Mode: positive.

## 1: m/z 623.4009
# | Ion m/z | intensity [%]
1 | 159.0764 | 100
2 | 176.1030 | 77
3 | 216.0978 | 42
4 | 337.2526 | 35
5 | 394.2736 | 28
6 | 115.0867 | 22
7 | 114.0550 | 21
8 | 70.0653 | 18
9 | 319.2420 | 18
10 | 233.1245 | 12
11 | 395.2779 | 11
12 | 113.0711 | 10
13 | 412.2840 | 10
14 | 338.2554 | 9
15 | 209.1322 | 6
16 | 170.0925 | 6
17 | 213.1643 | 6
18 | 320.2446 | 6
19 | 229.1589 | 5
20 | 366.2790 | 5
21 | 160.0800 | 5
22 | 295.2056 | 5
Likely formula C32H54N4O8 ([M+H]+, ion C32H55N4O8+). Likely class: Steroids and steroid derivatives. RT = 222 s.
Candidates for C32H54N4O8 [M+H]+, with the chance of each: CC(CCC(=O)NCC(=O)NC(CCCNC(N)=O)C(=O)O)C1CCC2C3C(O)CC4CC(O)CCC4(C)C3CC(O)C12C (in silico), p=0.21; something else, p=0.79

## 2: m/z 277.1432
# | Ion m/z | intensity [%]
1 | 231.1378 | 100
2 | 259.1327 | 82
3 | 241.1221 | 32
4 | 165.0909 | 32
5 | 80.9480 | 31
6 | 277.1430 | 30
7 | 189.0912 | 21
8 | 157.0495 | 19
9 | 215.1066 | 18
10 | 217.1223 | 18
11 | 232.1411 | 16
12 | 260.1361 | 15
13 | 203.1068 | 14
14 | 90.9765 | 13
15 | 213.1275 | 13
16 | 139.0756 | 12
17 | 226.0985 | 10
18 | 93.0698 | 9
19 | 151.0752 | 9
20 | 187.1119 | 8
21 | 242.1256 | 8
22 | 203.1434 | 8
Likely formula C16H20O4 ([M+H]+, ion C16H21O4+). RT = 224 s.
Candidates, with the chance of each: CC1=C(C)C(=O)C(CCC2(C)CCC(=O)O2)=C(C)C1=O as [M+H]+, p=0.21; CC(=CCC1=C(C)C(=O)C(C)=C(C)C1=O)CCC(=O)O as [M+H]+, p=0.16; Tocopheronic acid, CC1=C(C)C(=O)C(CCC(C)(O)CCC(=O)O)=C(C)C1=O as [M+H-H2O]+, p=0.07; something else, p=0.56

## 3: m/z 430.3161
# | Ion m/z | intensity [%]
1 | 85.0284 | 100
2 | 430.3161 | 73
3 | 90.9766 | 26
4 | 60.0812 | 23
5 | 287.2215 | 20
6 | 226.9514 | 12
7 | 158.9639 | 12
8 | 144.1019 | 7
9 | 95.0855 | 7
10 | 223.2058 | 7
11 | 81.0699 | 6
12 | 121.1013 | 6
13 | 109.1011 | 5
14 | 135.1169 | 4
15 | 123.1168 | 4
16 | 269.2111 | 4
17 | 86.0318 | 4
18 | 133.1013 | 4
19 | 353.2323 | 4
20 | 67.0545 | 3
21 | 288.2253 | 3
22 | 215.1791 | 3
Lipid: CAR 16:1;O2 (C23H43NO6, [M+H]+). RT = 252 s

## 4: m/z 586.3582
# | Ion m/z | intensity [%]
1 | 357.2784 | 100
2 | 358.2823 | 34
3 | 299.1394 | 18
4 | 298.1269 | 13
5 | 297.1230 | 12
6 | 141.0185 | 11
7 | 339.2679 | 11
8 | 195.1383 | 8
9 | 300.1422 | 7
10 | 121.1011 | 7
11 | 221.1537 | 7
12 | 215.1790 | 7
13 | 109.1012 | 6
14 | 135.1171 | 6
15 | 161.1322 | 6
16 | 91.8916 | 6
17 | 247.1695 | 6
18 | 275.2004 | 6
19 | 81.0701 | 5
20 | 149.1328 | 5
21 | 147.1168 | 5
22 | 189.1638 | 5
Likely formula C30H48O10 ([M+NH4]+, ion C30H52NO10+). Likely class: Steroids and steroid derivatives. RT = 256 s.
Candidates for C30H48O10 [M+NH4]+, with the chance of each: CC(CCC(=O)O)C1CCC2C3C(O)CC4CC(OC5OC(C(=O)O)C(O)C(O)C5O)CCC4(C)C3CCC12C, p=0.14; chenodeoxycholoyl-24-O-(beta-glucuronate), CC(CCC(=O)OC1OC(C(=O)O)C(O)C(O)C1O)C1CCC2C3C(O)CC4CC(O)CCC4(C)C3CCC12C, p=0.11; hyodeoxycholate 6-O-(beta-glucuronate), CC(CCC(=O)O)C1CCC2C3CC(OC4OC(C(=O)O)C(O)C(O)C4O)C4CC(O)CCC4(C)C3CCC12C, p=0.06; deoxycholic acid 3-glucuronide, CC(CCC(=O)O)C1CCC2C3CCC4CC(OC5OC(C(=O)O)C(O)C(O)C5O)CCC4(C)C3CC(O)C12C, p=0.05; something else, p=0.64

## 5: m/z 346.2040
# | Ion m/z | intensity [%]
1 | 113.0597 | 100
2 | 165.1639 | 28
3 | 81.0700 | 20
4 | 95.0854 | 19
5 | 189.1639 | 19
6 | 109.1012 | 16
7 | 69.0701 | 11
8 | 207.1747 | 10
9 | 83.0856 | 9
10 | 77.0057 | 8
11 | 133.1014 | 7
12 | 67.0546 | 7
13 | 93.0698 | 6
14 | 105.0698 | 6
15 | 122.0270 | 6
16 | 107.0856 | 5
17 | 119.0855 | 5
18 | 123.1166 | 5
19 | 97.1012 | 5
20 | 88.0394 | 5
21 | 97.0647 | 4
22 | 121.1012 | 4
Composition C17H32NO4S+; not identified further. RT = 259 s

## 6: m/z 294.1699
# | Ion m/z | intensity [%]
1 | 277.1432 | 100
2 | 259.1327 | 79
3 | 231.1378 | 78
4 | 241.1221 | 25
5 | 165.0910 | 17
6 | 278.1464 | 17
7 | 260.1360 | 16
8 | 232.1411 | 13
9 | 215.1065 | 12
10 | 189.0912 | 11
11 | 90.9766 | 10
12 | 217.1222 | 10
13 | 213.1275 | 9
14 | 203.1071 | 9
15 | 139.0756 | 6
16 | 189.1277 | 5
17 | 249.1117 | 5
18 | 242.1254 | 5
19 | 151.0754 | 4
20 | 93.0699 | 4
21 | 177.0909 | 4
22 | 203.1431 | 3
Likely formula C16H20O4 ([M+NH4]+, ion C16H24NO4+). RT = 269 s.
Candidates for C16H20O4 [M+NH4]+, with the chance of each: CC1=C(C)C(=O)C(CCC2(C)CCC(=O)O2)=C(C)C1=O, p=0.24; CC(=CCC1=C(C)C(=O)C(C)=C(C)C1=O)CCC(=O)O, p=0.16; something else, p=0.60

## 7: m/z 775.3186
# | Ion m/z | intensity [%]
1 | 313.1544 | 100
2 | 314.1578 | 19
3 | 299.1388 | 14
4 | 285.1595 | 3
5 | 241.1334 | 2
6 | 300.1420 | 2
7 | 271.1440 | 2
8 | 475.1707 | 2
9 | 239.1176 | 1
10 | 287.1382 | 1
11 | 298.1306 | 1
Composition C40H47N4O12+; not identified further. Likely class: Tetrapyrroles and derivatives. RT = 272 s

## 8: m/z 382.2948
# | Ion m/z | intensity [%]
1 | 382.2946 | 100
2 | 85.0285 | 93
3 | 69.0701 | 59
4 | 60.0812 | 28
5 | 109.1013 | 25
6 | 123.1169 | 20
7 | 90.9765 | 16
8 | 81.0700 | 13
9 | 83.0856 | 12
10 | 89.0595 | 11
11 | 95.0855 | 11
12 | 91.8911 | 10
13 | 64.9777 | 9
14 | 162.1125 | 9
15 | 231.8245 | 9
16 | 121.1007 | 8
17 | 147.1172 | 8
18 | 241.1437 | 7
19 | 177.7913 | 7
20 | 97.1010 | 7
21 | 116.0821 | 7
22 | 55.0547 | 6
Composition C22H40NO4+; not identified further. RT = 272 s

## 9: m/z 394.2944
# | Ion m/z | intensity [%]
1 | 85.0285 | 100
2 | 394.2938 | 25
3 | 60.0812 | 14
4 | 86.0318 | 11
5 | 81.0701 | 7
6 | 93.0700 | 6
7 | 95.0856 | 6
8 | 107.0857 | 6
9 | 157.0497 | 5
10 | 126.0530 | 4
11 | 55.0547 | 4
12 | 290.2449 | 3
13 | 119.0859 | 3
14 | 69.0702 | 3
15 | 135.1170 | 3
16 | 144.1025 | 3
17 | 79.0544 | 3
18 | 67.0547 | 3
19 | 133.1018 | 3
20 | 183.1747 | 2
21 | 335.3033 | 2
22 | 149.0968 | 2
Composition C23H40NO4+; not identified further. RT = 283 s

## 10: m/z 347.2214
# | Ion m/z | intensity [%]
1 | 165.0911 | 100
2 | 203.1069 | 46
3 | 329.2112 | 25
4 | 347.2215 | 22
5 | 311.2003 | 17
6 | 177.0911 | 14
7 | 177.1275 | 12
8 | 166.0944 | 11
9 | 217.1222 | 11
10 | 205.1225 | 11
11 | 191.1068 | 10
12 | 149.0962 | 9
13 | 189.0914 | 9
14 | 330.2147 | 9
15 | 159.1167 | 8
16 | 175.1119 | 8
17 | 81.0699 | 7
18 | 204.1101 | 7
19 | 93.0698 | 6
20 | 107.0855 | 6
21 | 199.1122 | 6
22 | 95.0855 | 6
Composition C21H31O4+; not identified further. RT = 287 s

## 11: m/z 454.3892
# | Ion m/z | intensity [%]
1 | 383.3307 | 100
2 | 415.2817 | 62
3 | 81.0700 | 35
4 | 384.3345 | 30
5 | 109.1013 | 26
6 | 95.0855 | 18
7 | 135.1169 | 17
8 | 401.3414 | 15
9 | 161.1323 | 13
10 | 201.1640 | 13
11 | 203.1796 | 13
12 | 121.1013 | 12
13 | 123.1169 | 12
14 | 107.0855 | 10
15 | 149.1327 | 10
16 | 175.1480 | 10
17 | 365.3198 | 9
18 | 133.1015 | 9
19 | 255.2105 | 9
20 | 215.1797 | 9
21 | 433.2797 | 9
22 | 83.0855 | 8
Likely formula C27H48O4 ([M+NH4]+, ion C27H52NO4+). RT = 297 s

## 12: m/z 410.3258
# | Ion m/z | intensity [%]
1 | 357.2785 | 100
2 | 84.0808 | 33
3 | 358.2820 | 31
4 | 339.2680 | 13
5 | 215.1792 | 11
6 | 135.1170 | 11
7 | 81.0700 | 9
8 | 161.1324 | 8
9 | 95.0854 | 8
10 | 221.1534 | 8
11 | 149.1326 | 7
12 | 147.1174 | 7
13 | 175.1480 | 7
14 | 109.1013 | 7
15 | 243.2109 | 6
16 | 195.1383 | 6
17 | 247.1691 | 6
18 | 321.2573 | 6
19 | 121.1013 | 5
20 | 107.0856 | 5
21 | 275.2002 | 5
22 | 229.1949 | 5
Composition C24H44NO4+; not identified further. Likely class: Steroids and steroid derivatives. RT = 297 s

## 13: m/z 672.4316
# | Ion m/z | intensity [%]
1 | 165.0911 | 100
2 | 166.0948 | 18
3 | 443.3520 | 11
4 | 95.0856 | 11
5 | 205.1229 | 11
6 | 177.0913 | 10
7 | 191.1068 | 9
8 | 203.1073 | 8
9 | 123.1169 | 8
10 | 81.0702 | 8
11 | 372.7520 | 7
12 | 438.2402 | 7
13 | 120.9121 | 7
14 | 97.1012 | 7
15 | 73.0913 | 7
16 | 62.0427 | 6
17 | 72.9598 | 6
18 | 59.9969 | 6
Likely formula C35H58O11 ([M+NH4]+, ion C35H62NO11+). RT = 300 s

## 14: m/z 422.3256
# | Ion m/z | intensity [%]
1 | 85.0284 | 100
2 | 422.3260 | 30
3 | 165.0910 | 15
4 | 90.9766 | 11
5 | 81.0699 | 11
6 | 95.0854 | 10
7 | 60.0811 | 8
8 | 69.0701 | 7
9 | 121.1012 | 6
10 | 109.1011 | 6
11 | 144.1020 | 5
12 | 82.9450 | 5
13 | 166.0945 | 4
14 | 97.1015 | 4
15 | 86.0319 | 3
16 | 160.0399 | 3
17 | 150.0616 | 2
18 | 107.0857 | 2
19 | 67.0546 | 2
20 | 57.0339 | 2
Composition C25H44NO4+; not identified further. RT = 308 s

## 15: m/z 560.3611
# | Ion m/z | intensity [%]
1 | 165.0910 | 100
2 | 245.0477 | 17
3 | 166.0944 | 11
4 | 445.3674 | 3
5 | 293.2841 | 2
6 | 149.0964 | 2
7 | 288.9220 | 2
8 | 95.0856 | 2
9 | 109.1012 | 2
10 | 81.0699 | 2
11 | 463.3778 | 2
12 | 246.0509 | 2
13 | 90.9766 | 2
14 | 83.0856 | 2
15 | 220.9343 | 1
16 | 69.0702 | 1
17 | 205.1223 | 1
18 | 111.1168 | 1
Likely formula C29H50O7S ([M+NH4]+, ion C29H54NO7S+). Likely class: Prenol lipids. RT = 322 s

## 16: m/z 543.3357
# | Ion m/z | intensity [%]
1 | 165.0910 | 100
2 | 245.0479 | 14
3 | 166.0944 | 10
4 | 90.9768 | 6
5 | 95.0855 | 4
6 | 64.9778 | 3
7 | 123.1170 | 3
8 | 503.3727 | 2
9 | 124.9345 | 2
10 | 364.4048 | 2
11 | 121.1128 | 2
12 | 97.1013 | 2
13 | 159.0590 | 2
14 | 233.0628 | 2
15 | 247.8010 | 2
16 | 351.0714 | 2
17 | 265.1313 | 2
Composition C29H51O7S+; not identified further. This ion alone may not settle the call. RT = 323 s

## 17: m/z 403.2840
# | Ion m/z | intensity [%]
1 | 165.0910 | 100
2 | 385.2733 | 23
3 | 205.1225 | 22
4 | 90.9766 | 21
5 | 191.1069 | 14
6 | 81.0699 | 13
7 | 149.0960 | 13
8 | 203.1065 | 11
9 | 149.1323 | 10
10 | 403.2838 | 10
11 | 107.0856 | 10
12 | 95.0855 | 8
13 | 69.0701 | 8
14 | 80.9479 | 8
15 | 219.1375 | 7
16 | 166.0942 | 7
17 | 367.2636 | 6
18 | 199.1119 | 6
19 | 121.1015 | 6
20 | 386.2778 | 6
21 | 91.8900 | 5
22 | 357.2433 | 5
Composition C25H39O4+; not identified further. RT = 343 s

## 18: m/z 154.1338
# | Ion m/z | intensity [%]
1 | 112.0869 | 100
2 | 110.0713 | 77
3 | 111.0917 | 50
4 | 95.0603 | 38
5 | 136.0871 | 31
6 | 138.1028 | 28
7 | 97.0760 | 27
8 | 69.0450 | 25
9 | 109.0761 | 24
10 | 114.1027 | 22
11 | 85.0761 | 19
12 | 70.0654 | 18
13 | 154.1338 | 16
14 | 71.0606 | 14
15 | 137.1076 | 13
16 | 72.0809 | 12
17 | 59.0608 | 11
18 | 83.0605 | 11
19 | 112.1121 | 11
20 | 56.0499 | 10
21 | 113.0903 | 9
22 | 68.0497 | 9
Likely formula C8H15N3 ([M+H]+, ion C8H16N3+). RT = 483 s

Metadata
Organism: Homo sapiens
Instrument: Q Exactive
Preparation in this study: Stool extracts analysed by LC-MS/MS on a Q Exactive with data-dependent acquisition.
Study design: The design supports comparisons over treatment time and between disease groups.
Clinical group: inflammatory bowel disease
Time: week 3
Material: feces
Study: Untargeted Metabolomics Samples UCSD
Keywords: untargeted metabolomics, LCMS
